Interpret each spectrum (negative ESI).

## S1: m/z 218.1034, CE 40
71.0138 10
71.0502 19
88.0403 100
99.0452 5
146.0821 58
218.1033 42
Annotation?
Putatively pantothenic acid (C9H17NO5, [M-H]-): CC(C)(CO)C(O)C(=O)NCCC(=O)O. It comes off at 1.8 min.

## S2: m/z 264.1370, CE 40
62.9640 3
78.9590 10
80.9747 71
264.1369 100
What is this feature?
Likely formula C11H24NO4P ([M-H]-, ion C11H23NO4P-). Estimated probability 0.99. It comes off at 1.8 min.
Possible structures for C11H24NO4P [M-H]- (probability): CCCCCCCCCCNC(=O)P(=O)(O)O (in silico) (14%) | something else (86%)

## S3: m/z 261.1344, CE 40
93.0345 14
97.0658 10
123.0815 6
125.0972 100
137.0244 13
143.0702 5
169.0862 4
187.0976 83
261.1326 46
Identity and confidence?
Composition C12H21O6-; not identified further. Estimated probability 1.00. It comes off at 1.8 min.

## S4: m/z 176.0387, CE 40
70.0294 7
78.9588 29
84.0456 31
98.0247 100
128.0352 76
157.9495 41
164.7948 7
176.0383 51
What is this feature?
Likely formula C6H11NO3S ([M-H]-, ion C6H10NO3S-). Estimated probability 0.96. It comes off at 1.8 min.
Possible structures for C6H11NO3S [M-H]- (probability): N-formyl-l-methionine, CSCCC(NC=O)C(=O)O (36%) | something else (64%)

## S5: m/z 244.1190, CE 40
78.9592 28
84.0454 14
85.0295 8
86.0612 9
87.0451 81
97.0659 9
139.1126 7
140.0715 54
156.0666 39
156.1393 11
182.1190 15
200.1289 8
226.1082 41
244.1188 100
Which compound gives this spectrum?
Composition C11H18NO5-; not identified further. Likely class: Carboxylic acids and derivatives. Estimated probability 1.00. It comes off at 1.8 min.

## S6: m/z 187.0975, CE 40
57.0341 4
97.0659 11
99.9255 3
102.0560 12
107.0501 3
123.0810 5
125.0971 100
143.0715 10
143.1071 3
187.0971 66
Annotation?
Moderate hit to Azelaic acid, O=C(O)CCCCCCCC(=O)O; C9H16O4 as [M-H]-. The formula is firmer than the structure. Belongs to Lipids and lipid-like molecules / Fatty Acyls. Co-elutes with S3, which gives this ion as a fragment: possibly formed in the source. It comes off at 1.8 min.

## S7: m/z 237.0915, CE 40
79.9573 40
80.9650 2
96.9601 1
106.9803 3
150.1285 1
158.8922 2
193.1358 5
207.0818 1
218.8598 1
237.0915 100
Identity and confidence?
[M-H]- of C8H18N2O4S: 4-(2-Hydroxyethyl)-1-piperazineethanesulfonic acid, O=S(=O)(O)CCN1CCN(CCO)CC1. Estimated probability 0.91. It comes off at 1.9 min.
Possible structures for C8H18N2O4S [M-H]- (probability): 4-(2-Hydroxyethyl)-1-piperazineethanesulfonic acid, O=S(=O)(O)CCN1CCN(CCO)CC1 (91%) | something else (9%)

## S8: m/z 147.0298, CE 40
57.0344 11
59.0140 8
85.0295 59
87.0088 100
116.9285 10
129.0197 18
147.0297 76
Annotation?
Composition C5H7O5-; not identified further. Estimated probability 1.00. It comes off at 1.9 min.

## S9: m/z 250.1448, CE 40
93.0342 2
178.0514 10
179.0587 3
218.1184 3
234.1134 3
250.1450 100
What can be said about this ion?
Likely formula C14H21NO3 ([M-H]-, ion C14H20NO3-). Estimated probability 0.94. It comes off at 2.2 min.

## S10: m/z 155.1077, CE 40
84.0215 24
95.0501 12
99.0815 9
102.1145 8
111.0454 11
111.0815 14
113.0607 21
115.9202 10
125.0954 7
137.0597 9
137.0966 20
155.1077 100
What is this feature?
Likely formula C9H16O2 ([M-H]-, ion C9H15O2-). Likely class: Fatty Acyls. Estimated probability 0.98. It comes off at 2.2 min.
Possible structures for C9H16O2 [M-H]- (probability): 4-Hydroxynonenal, CCCCCC(O)C=CC=O (26%) | something else (74%)

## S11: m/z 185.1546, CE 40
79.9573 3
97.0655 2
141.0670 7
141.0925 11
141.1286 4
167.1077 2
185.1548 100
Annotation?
Likely formula C11H22O2 ([M-H]-, ion C11H21O2-). Estimated probability 0.99. It comes off at 2.2 min.

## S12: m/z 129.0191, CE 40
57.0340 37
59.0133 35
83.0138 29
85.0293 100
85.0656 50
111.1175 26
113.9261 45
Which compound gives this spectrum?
Composition C5H5O4-; not identified further. Estimated probability 1.00. It comes off at 2.4 min.

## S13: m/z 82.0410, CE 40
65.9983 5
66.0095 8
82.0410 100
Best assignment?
Likely formula C3H5N3 ([M-H]-, ion C3H4N3-). Estimated probability 0.92. It comes off at 2.5 min.

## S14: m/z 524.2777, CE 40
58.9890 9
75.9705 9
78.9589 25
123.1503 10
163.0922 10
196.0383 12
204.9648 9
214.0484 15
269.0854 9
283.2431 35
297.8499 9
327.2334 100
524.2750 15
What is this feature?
lysophosphatidylethanolamine; LPE 22:6; C27H44NO7P; [M-H]-. It comes off at 2.7 min.

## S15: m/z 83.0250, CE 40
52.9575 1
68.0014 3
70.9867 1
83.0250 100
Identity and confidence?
Likely formula C3H4N2O ([M-H]-, ion C3H3N2O-). Estimated probability 0.90. It comes off at 2.8 min.
Possible structures for C3H4N2O [M-H]- (probability): 1,3-Dihydroimidazol-2-one, O=c1[nH]cc[nH]1 (14%) | something else (86%)

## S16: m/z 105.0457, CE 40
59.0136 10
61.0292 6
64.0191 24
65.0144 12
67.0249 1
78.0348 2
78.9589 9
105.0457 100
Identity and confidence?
Composition C6H5N2-; not identified further. This ion alone may not settle the call. Estimated probability 0.98. It comes off at 2.8 min.

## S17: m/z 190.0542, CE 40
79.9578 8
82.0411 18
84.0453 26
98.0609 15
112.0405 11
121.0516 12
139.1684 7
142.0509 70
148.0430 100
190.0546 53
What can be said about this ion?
[M-H]- of N-acetyl-dl-methionine (C7H13NO3S); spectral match. CSCCC(N=C(C)O)C(=O)O. It comes off at 2.8 min.

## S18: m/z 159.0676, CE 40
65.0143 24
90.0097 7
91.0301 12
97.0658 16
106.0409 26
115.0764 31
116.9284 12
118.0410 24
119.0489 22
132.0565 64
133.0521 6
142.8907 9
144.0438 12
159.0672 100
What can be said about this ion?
Composition C8H7N4-; not identified further. Estimated probability 1.00. It comes off at 2.8 min.

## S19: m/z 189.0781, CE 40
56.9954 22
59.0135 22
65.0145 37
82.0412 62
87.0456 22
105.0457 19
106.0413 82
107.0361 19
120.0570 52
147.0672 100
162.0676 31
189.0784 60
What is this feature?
Ion formula probably C9H9N4O-. Estimated probability 0.88. It comes off at 2.8 min.

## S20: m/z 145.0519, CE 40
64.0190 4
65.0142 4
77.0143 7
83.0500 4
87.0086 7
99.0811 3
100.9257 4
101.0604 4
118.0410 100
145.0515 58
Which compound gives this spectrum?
Composition C7H5N4-; not identified further. This ion alone may not settle the call. Estimated probability 0.92. It comes off at 2.9 min.

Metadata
MS platform: Thermo Q Exactive HF-X Orbitrap
Study design: Untargeted metabolomics of mouse cortex and hippocampus compares normal daily sleep, rebound sleep after gentle sleep deprivation, and sickness sleep after LPS injection. All samples were collected at the same time of day to remove circadian effects.
Sample metadata: method: data-dependent MS/MS, negative mode; run type: pooled QC; chromatography: HILIC; SeQuant ZIC- pHILIC (150 x 2.1mm,5um); material: Brain
Data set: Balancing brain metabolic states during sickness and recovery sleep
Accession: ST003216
